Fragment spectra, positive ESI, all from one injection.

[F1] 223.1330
83.0493	70% (C5H7O+)
85.0650	46% (C5H9O+)
93.0700	39% (C7H9+)
95.0856	29% (C7H11+)
105.0700	34% (C8H9+)
107.0856	54% (C8H11+)
119.0856	51% (C9H11+)
121.1012	57% (C9H13+)
135.0806	28% (C9H11O+ (C4H8O2 lost))
135.1169	33% (C10H15+ (C3H4O3 lost))
145.1013	32% (C11H13+ (C2H6O3 lost))
159.1170	100% (C12H15+ (CH2O2 + H2O lost))
163.1118	61% (C11H15O+ (C2H4O2 lost))
177.0737	46%
177.1275	85% (C12H17O+ (CH2O2 lost))
190.0813	38%
205.1227	39% (C13H17O2+ (H2O lost))
223.1335	60% (C13H19O3+ precursor)
-> Likely formula C13H18O3 ([M+H]+, ion C13H19O3+). Retention 7.8 min.

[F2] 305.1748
107.0856	26% (C8H11+)
109.0649	23% (C7H9O+)
119.0857	24% (C9H11+)
133.1012	22% (C10H13+)
145.1012	29% (C11H13+)
157.1014	27% (C12H13+)
159.1170	31% (C12H15+)
161.0962	21% (C11H13O+)
171.1171	25% (C13H15+)
199.1119	20% (C14H15O+)
227.1430	26% (C16H19O+ (C2H6O3 lost))
241.1588	22% (C17H21O+ (CH2O2 + H2O lost))
245.1170	21% (C15H17O3+ (C3H8O lost))
245.1540	33% (C16H21O2+ (C2H4O2 lost))
259.1693	27% (C17H23O2+ (CH2O2 lost))
269.1539	25% (C18H21O2+ (2 H2O lost))
287.1646	64% (C18H23O3+ (H2O lost))
305.1752	100% (C18H25O4+ precursor)
-> The ion is C18H25O4+. Retention 7.9 min.

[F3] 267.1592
93.0699	14% (C7H9+)
95.0855	13% (C7H11+)
97.0649	32% (C6H9O+)
109.0649	11% (C7H9O+)
123.0805	17% (C8H11O+)
133.1013	12% (C10H13+)
139.0753	14% (C8H11O2+)
151.0755	15% (C9H11O2+)
151.1119	16% (C10H15O+)
161.1326	11% (C12H17+)
175.1119	12% (C12H15O+ (C3H8O3 lost))
189.1275	23% (C13H17O+ (C2H6O3 lost))
193.1225	34% (C12H17O2+ (C3H6O2 lost))
207.1381	98% (C13H19O2+ (C2H4O2 lost))
217.1226	49% (C14H17O2+ (CH6O2 lost))
235.1330	100% (C14H19O3+ (CH4O lost))
249.1489	22% (C15H21O3+ (H2O lost))
267.1596	95% (C15H23O4+ precursor)
-> The ion is C15H23O4+. Retention 7.9 min.

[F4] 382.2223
107.0854	19% (C8H11+)
269.1538	18% (C18H21O2+)
283.1693	21% (C19H23O2+ (CH9NO4 lost))
287.1644	29% (C18H23O3+ (C2H9NO3 lost))
301.1436	18% (C18H21O4+ (C2H11NO2 lost))
301.1800	47% (C19H25O3+ (CH7NO3 lost))
305.1388	19% (C17H21O5+ (C3H11NO lost))
305.1749	24% (C18H25O4+ (C2H7NO2 lost))
315.1592	22% (C19H23O4+ (CH9NO2 lost))
319.1539	29% (C18H23O5+ (C2H9NO lost))
319.1908	35% (C19H27O4+ (CH5NO2 lost))
329.1750	51% (C20H25O4+ (2 H2O + NH3 lost))
333.1704	23% (C19H25O5+ (CH7NO lost))
347.1479	32%
347.1857	100% (C20H27O5+ (H2O + NH3 lost))
359.0290	41%
365.1586	40%
365.1964	71% (C20H29O6+ (NH3 lost))
-> Likely formula C20H28O6 ([M+NH4]+, ion C20H32NO6+). Retention 7.9 min.

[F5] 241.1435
93.0699	5% (C7H9+)
95.0492	6% (C6H7O+)
95.0856	4%
109.0649	45% (C7H9O+)
121.1013	32% (C9H13+)
123.0805	100% (C8H11O+)
127.0754	18% (C7H11O2+)
139.1118	6% (C9H15O+)
141.0910	14% (C8H13O2+)
145.1013	11% (C11H13+ (C2H8O4 lost))
149.0963	39% (C10H13O+ (C3H8O3 lost))
151.0756	6% (C9H11O2+ (C4H10O2 lost))
163.1118	18% (C11H15O+ (C2H6O3 lost))
173.0963	9% (C12H13O+ (CH8O3 lost))
181.1226	4%
183.1017	79% (C10H15O3+ (C3H6O lost))
191.1067	15% (C12H15O2+ (CH6O2 lost))
223.1324	4%
-> The ion is C13H21O4+. Retention 8.0 min.

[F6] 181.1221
79.0544	1% (C6H7+)
81.0701	2% (C6H9+)
93.0700	5% (C7H9+ (C4H8O2 lost))
95.0856	6% (C7H11+ (C4H6O2 lost))
107.0856	11% (C8H11+ (C3H6O2 lost))
109.1013	1% (C8H13+ (C3H4O2 lost))
119.0857	2% (C9H11+ (C2H6O2 lost))
121.0648	2% (C8H9O+ (C3H8O lost))
121.1013	10% (C9H13+ (C2H4O2 lost))
123.0805	5% (C8H11O+ (C3H6O lost))
125.0598	3% (C7H9O2+ (C4H8 lost))
135.1169	23% (C10H15+ (CH2O2 lost))
139.0755	4% (C8H11O2+ (C3H6 lost))
145.1013	6% (C11H13+ (2 H2O lost))
149.0963	1%
153.1274	1% (C10H17O+ (CO lost))
163.1119	19% (C11H15O+ (H2O lost))
181.1224	100% (C11H17O2+ precursor)
-> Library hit: Dihydroactinidiolide; C11H16O2; [M+H]+; CC1(C)CCCC2(C)OC(=O)C=C12. Compound class: Organoheterocyclic compounds > Benzofurans. Retention 8.0 min.

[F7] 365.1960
93.0701	55% (C7H9+)
105.0700	50% (C8H9+)
107.0857	60% (C8H11+)
119.0857	76% (C9H11+)
121.1012	56% (C9H13+)
133.1012	61% (C10H13+)
137.0963	51% (C9H13O+)
145.1013	93% (C11H13+)
157.1013	54% (C12H13+)
159.1171	64% (C12H15+)
161.0964	52% (C11H13O+)
171.1169	56% (C13H15+)
173.1328	50% (C13H17+)
287.1645	61% (C18H23O3+ (C2H6O3 lost))
301.1799	55% (C19H25O3+ (CH2O2 + H2O lost))
329.1749	64% (C20H25O4+ (2 H2O lost))
347.1856	100% (C20H27O5+ (H2O lost))
365.1956	82% (C20H29O6+ precursor)
-> The ion is C20H29O6+. Retention 8.0 min.

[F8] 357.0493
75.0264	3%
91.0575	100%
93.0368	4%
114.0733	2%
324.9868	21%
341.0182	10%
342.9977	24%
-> Unknown. Retention 8.1 min.

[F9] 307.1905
95.0855	27% (C7H11+)
107.0855	29% (C8H11+)
109.0649	27% (C7H9O+)
109.1012	25% (C8H13+)
119.0856	25% (C9H11+)
123.0805	22% (C8H11O+)
133.1013	23% (C10H13+)
145.1014	23% (C11H13+)
159.1171	27% (C12H15+)
160.0395	71%
173.0963	22% (C12H13O+)
173.1326	21% (C13H17+)
187.1118	25% (C13H15O+)
229.1230	25% (C15H17O2+ (C3H10O2 lost))
271.1695	33% (C18H23O2+ (2 H2O lost))
289.1443	25%
289.1801	82% (C18H25O3+ (H2O lost))
307.1903	100% (C18H27O4+ precursor)
-> The ion is C18H27O4+. Retention 8.1 min.

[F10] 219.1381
93.0700	4% (C7H9+)
95.0492	3%
119.0856	3%
121.0648	42% (C8H9O+ (C6H10O lost))
123.0806	3%
131.0856	3%
135.0805	5% (C9H11O+ (C5H8O lost))
137.0963	3%
145.1011	4%
159.0808	3%
159.1169	6% (C12H15+ (C2H4O2 lost))
161.0962	5% (C11H13O+ (C3H6O lost))
163.0755	100% (C10H11O2+ (C4H8 lost))
173.0961	3%
173.1325	3%
201.0904	3%
201.1275	6% (C14H17O+ (H2O lost))
219.1378	55% (C14H19O2+ precursor)
-> The ion is C14H19O2+. Retention 8.1 min.

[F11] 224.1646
136.0757	2%
148.0755	1%
150.0913	3% (C9H12NO+ (C4H10O lost))
152.1071	4% (C9H14NO+ (C4H8O lost))
163.0993	4%
164.1071	22% (C10H14NO+ (C3H8O lost))
178.1226	4% (C11H16NO+ (C2H6O lost))
178.1585	1%
180.1384	2%
206.1540	68% (C13H20NO+ (H2O lost))
224.1646	100% (C13H22NO2+ precursor)
-> Likely formula C13H21NO2 ([M+H]+, ion C13H22NO2+). Retention 8.1 min.

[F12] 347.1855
93.0701	12% (C7H9+)
107.0856	15% (C8H11+)
109.0649	11% (C7H9O+)
119.0855	11% (C9H11+)
135.0805	12% (C9H11O+)
145.1011	12% (C11H13+)
147.1167	12% (C11H15+)
157.1013	12% (C12H13+)
159.1171	10% (C12H15+)
171.1168	10% (C13H15+)
205.1223	18% (C13H17O2+)
227.1073	10% (C15H15O2+)
269.1531	11% (C18H21O2+ (C2H6O3 lost))
283.1686	14% (C19H23O2+ (CH2O2 + H2O lost))
291.1228	43% (C16H19O5+ (C4H8 lost))
301.1793	15% (C19H25O3+ (CH2O2 lost))
329.1738	25%
347.1848	100% (C20H27O5+ precursor)
-> The ion is C20H27O5+. Retention 8.2 min.

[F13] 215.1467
77.0058	6% (C2H5OS+)
81.0701	4% (C6H9+)
83.0857	7% (C6H11+)
91.0212	3% (C3H7OS+)
95.0856	10% (C7H11+)
97.1012	3% (C7H13+)
105.0369	1% (C4H9OS+)
107.0855	1% (C8H11+)
109.1012	12% (C8H13+)
111.1169	1% (C8H15+)
119.0528	1% (C5H11OS+ (C7H12 lost))
123.1168	2% (C9H15+ (C3H8OS lost))
139.1481	1% (C10H19+ (C2H4OS lost))
151.1482	1% (C11H19+ (CH4OS lost))
165.1639	4% (C12H21+ (H2OS lost))
170.1540	1%
198.1488	2%
215.1465	100% (C12H23OS+ precursor)
-> Likely formula C12H22OS ([M+H]+, ion C12H23OS+). Retention 8.2 min.

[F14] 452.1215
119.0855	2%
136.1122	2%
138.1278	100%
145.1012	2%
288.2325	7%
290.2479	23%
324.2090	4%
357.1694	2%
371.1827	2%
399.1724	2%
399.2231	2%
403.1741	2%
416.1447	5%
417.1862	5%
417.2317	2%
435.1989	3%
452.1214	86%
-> Unassigned. Retention 8.2 min.

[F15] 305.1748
81.0701	39% (C6H9+)
93.0699	27% (C7H9+)
105.0699	41% (C8H9+)
107.0856	27% (C8H11+)
119.0856	33% (C9H11+)
133.1013	29% (C10H13+)
143.0856	33% (C11H11+)
145.1013	54% (C11H13+)
157.1013	57% (C12H13+)
159.1169	29% (C12H15+)
171.1169	30% (C13H15+)
183.1168	37% (C14H15+)
185.1325	28% (C14H17+)
245.1537	29% (C16H21O2+ (C2H4O2 lost))
259.1690	30% (C17H23O2+ (CH2O2 lost))
269.1537	27% (C18H21O2+ (2 H2O lost))
287.1643	60% (C18H23O3+ (H2O lost))
305.1749	100% (C18H25O4+ precursor)
-> The ion is C18H25O4+. Retention 8.2 min.

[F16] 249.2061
97.1013	17% (C7H13+)
105.0699	17% (C8H9+)
107.0857	17% (C8H11+)
115.1118	100% (C7H15O+)
117.0911	84% (C6H13O2+)
119.0857	22% (C9H11+)
121.1011	17% (C9H13+)
133.1013	22% (C10H13+)
145.1013	17%
147.0805	17%
161.0963	20%
173.1537	84% (C10H21O2+ (C3H8O2 lost))
175.1119	17%
189.0908	33%
189.1273	27%
203.1433	25%
217.0866	22%
231.1379	45%
-> Likely formula C13H28O4 ([M+H]+, ion C13H29O4+). Likely class: Organooxygen compounds. Retention 8.2 min.

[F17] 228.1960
81.0701	40% (C6H9+)
83.0857	34% (C6H11+)
93.0700	13% (C7H9+)
95.0856	100% (C7H11+)
97.1013	28% (C7H13+)
100.1122	30% (C6H14N+)
101.1155	27%
107.0856	9% (C8H11+)
109.1013	65% (C8H13+)
111.0806	9% (C7H11O+)
119.0856	18% (C9H11+)
133.1013	23% (C10H13+ (C3H13NO2 lost))
147.1170	13% (C11H15+ (C2H11NO2 lost))
151.1483	13% (C11H19+ (C2H7NO2 lost))
175.1483	72% (C13H19+ (2 H2O + NH3 lost))
193.1588	29% (C13H21O+ (H2O + NH3 lost))
210.1697	15%
213.0911	10%
-> The ion is C13H26NO2+. Likely class: Fatty Acyls. Retention 8.3 min.

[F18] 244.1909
81.0701	6% (C6H9+)
83.0857	8% (C6H11+)
93.0699	7% (C7H9+)
95.0856	4% (C7H11+)
97.0649	5% (C6H9O+)
107.0856	6% (C8H11+)
109.1012	4%
111.0805	4% (C7H11O+)
121.1013	5% (C9H13+)
135.1169	3%
149.1327	28% (C11H17+ (C2H9NO3 lost))
159.1170	6% (C12H15+ (CH11NO3 lost))
166.1592	21% (C11H20N+ (C2H6O3 lost))
167.1432	14% (C11H19O+ (C2H7NO2 lost))
177.1275	4% (C12H17O+ (CH9NO2 lost))
184.1697	5% (C11H22NO+ (C2H4O2 lost))
194.1540	9% (C12H20NO+ (CH6O2 lost))
212.1646	100% (C12H22NO2+ (CH4O lost))
-> Likely formula C13H25NO3 ([M+H]+, ion C13H26NO3+). Likely class: Fatty Acyls. Retention 8.4 min.

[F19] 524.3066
81.0701	9% (C6H9+)
87.0441	5% (C4H7O2+)
89.0598	24% (C4H9O2+)
93.0702	4%
95.0857	3%
99.0442	100% (C5H7O2+)
99.0805	5% (C6H11O+)
107.0856	5% (C8H11+)
109.0650	3%
109.1013	3%
119.0858	4% (C9H11+)
121.1013	3%
133.0861	35% (C6H13O3+)
135.0807	3%
145.1015	4%
231.1598	4% (C12H23O4+)
303.1811	12% (C15H27O6+)
357.1912	13%
-> Likely formula C24H42O11 ([M+NH4]+, ion C24H46NO11+). Likely class: Organooxygen compounds. Retention 8.4 min.

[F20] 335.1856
95.0856	57% (C7H11+)
105.0700	51% (C8H9+)
107.0856	59% (C8H11+)
109.0649	45% (C7H9O+)
119.0856	54% (C9H11+)
121.1010	45% (C9H13+)
133.1011	45% (C10H13+)
145.1013	51% (C11H13+)
159.1169	51% (C12H15+)
171.1170	51% (C13H15+)
187.1119	46% (C13H15O+)
257.1541	54% (C17H21O2+ (C2H6O3 lost))
271.1694	52% (C18H23O2+ (CH2O2 + H2O lost))
299.2010	55%
303.1595	45% (C18H23O4+ (CH4O lost))
317.1750	93% (C19H25O4+ (H2O lost))
317.2115	84%
335.1853	100% (C19H27O5+ precursor)
-> The ion is C19H27O5+. Retention 8.4 min.

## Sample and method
Source given for the study: environmental samples
Acquired on: Q Exactive
Study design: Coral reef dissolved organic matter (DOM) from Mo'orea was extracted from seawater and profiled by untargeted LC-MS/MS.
Material: seawater DOM (PPL extract)
Method: Q Exactive LC-MS/MS, PPL extract
Setting: coral reef, Mo'orea
Study: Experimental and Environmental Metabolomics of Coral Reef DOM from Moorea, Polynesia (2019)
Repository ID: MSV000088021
